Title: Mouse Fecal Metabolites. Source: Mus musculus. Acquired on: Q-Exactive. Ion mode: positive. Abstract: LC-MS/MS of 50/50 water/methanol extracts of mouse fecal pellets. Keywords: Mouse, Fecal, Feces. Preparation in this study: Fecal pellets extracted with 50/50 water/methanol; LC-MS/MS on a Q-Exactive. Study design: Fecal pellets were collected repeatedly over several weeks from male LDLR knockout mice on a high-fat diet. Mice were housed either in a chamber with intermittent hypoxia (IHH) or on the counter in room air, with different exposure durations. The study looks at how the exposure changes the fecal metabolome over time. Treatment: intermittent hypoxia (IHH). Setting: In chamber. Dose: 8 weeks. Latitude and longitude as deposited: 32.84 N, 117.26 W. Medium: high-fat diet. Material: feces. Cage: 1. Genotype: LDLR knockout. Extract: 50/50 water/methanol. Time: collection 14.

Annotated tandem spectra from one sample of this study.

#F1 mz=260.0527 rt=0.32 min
above 25% of base peak at m/z 86.0965 [C5H12N+ loss of C3H3KO6] 260.0526 [precursor] 84.0808 [C5H10N+ loss of C3H5KO6] 129.1023.
5-25% at m/z 147.1129 232.0603 72.0810 [C4H10N+ loss of C4H5KO6] 130.0864 [C6H12NO2+ loss of C2H3KO4] 147.0765 254.9514 236.9401 130.0500 [C5H8NO3+ loss of C3H7KO3] 148.0606 [C5H10NO4+ loss of C3H5KO2] 143.1179 84.0445 [C4H6NO+ loss of C4H9KO5] 98.9841 [C2H4KO2+ loss of C6H11NO4] 70.0654 [C4H8N+ loss of C4H7KO6] 85.0285 [C4H5O2+ loss of C4H10KNO4] 104.1070 [C5H14NO+ loss of C3HKO5] 189.0548 105.1103 60.0448 [C2H6NO+].
Which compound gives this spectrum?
Ion C8H15KNO6+, likely [M+K]+ of C8H15NO6; structure open. Another ion of the same compound would help confirm this.

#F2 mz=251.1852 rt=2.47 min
above 25% of base peak at m/z 59.0495 [C3H7O+ loss of C9H20O4].
5-25% at m/z 187.1481 117.0911 [C6H13O2+ loss of C6H14O3] 56.9653 205.1590 57.0339 [C3H5O+ loss of C9H22O4] 81.0706 [C6H9+ loss of C6H18O5] 95.0863 [C7H11+ loss of C5H16O5] 105.0709 [C8H9+ loss of C4H18O5] 147.1186 107.0864 [C8H11+ loss of C4H16O5].
below 5% at m/z 233.1566 188.1530 159.1182 60.0531 193.0886 120.0816 211.1008 93.0706 70.0657 202.0948 84.0814.
Identity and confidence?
Ion C12H27O5+, likely [M+H]+ of C12H26O5; structure open. Likely class: Organooxygen compounds.
Candidates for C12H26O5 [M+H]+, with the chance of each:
  Tetrapropylene glycol, CC(O)COC(C)COC(C)COC(C)CO (0.43)
  CC(O)COC(C)COCC(C)OCC(C)O (0.07)
  none of these (0.50)

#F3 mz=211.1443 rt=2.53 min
above 25% of base peak at m/z 211.1448 [precursor] 86.0964 [C5H12N+ loss of C6H7NO2] 70.0654 [C4H8N+ loss of C7H11NO2] 91.0541 [C7H7+ loss of C4H12N2O2].
5-25% at m/z 88.0765 [C4H10NO+ loss of C7H9NO] 98.0609 [C5H8NO+ loss of C6H11NO] 107.0859 [C8H11+ loss of C3H8N2O2] 81.0704 [C6H9+ loss of C5H10N2O2] 183.1512 97.0656 [C6H9O+ loss of C5H10N2O] 119.0866 95.0862 [C7H11+ loss of C4H8N2O2] 83.0862 [C6H11+ loss of C5H8N2O2] 67.0550 [C5H7+ loss of C6H12N2O2] 194.1204 81.0340 [C5H5O+ loss of C6H14N2O] 93.0707 [C7H9+ loss of C4H10N2O2] 124.0768 [C7H10NO+ loss of C4H9NO] 147.1190 105.0703 [C8H9+ loss of C3H10N2O2] 138.1286 [C9H16N+ loss of C2H3NO2] 157.1026.
What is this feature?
Ion C11H19N2O2+, likely [M+H]+ of C11H18N2O2; structure open.
Candidates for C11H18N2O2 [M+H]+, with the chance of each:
  Cyclo(proline-leucine), CC(C)CC1NC(=O)C2CCCN2C1=O (0.48)
  none of these (0.52)

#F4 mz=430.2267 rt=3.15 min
above 25% of base peak at m/z 126.0220 [C2H8NO3S+].
5-25% at m/z 269.1894 [C19H25O+ loss of C2H11NO5S] 287.2000 [C19H27O2+ loss of C2H9NO4S] 251.1790 [C19H23+ loss of C2H13NO6S] 430.2261 [precursor] 145.1013 [C11H13+].
below 5% at m/z 108.0113 [C2H6NO2S+] 128.0179 308.1726 86.0972 288.2031 227.1793 412.2230 173.1349 147.1185 394.2119 270.1967 159.1189 81.0706 [C6H9+] 171.1185 209.1357 195.1200.
Best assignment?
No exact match. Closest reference: taurohyocholic acid, CC(CCC(=O)NCCS(=O)(=O)O)C1CCC2C3C(O)C(O)C4CC(O)CCC4(C)C3CCC12C ([M+H-H2O]+ 498.2884), shifted by -68.0626 (-C5H8). Ion formula C21H36NO6S+. The scaffold is a hypothesis.

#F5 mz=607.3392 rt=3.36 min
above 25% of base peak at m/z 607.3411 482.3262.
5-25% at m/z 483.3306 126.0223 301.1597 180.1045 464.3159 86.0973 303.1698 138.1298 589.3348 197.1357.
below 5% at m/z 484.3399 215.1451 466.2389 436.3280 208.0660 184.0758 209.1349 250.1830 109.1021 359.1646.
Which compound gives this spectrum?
Unknown.

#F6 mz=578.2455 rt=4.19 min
above 25% of base peak at m/z 462.2678 [C22H40NO9+ loss of C4H4S2] 126.0222 [C2H8NO3S+] 337.2529 [C24H33O+] 463.2705 208.0641 [C7H14NO4S+] 122.0714.
5-25% at m/z 480.2796 [C26H42NO5S+ loss of H2O4S] 213.1638 [C16H21+] 319.2420 [C24H31+] 241.1954 [C18H25+] 184.0764 [C12H10NO+] 148.0061 [C4H6NO3S+] 159.1187 338.2605 [C24H34O+•] 185.1349 [C11H21S+] 227.1828 [C14H27S+] 81.0708 [C6H9+] 464.2840 [C22H42NO9+ loss of C4H2S2] 147.1184 93.0708 [C7H9+] 133.1029 123.0805 [C8H11O+].
Best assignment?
The ion is C26H44NO9S2+. Another ion of the same compound would help confirm this.

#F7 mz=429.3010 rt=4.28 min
above 25% of base peak at m/z 411.2895 [C27H39O3+ loss of H2O] 393.2791 [C27H37O2+ loss of 2 H2O] 145.1014 [C11H13+] 412.2932 109.1015 [C8H13+] 81.0701 [C6H9+] 183.1170 [C14H15+] 159.1170 [C12H15+] 209.1329 [C16H17+] 157.1014 [C12H13+] 143.0858 [C11H11+] 353.2484 95.0864 [C7H11+].
5-25% at m/z 119.0858 [C9H11+] 267.1739 107.0856 [C8H11+] 133.0652 147.1167 [C11H15+] 133.1014 [C10H13+] 155.0856 [C12H11+] 171.1172 [C13H15+] 241.1957 [C18H25+ loss of C9H16O4].
Identity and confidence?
Level 3: related to the [M+H-H2O]+ ion of Gitoxigenin, CC12CCC(O)CC1CCC1C2CCC2(C)C(C3=CC(=O)OC3)C(O)CC12O, with +C4H8 (+56.0626 Da). That gives C27H41O4+. The scaffold is a hypothesis.

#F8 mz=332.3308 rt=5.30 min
above 25% of base peak at m/z 332.3307 [precursor] 91.0542 [C7H7+] 240.2683 [C16H34N+ loss of C7H8].
5-25% at m/z 58.0656 [C3H8N+] 241.2717.
below 5% at m/z 92.0575.
Identity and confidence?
The ion is C23H42N+. Likely class: Benzene and substituted derivatives.
